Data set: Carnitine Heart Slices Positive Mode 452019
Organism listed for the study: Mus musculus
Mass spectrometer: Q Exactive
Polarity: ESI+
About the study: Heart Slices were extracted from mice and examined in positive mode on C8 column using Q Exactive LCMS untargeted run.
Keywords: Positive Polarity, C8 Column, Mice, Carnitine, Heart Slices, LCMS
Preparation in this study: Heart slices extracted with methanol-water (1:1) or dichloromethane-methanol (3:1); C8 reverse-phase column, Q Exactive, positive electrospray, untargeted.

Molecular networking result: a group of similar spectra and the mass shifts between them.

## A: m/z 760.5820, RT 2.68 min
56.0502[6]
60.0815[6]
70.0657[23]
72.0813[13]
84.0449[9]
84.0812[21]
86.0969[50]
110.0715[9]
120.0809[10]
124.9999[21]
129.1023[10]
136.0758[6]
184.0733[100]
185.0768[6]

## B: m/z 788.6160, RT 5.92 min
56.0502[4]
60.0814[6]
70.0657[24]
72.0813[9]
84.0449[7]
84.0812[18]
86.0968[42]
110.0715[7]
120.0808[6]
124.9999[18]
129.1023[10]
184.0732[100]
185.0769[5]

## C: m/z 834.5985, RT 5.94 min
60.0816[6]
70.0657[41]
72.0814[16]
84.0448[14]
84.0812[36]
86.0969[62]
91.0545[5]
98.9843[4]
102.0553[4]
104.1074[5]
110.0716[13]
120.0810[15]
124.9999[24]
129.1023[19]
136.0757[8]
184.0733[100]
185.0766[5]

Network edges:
B vs A: delta m/z 28.0340, +C2H4
C vs A: delta m/z 74.0165, +C6H2

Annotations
A: Level 3: PC 34:1 | C42H82NO8P | [M+H]+. Only the total of carbons and double bonds is known.
B: Lipid: PC 36:1 (C44H86NO8P, [M+H]+).
C: Main product ions: 184.0733 C5H15NO4P+, 86.0969 C5H12N+, 84.0812 C5H10N+, 70.0657 C4H8N+. phosphatidylcholine; PC 40:6; C48H84NO8P; [M+H]+.
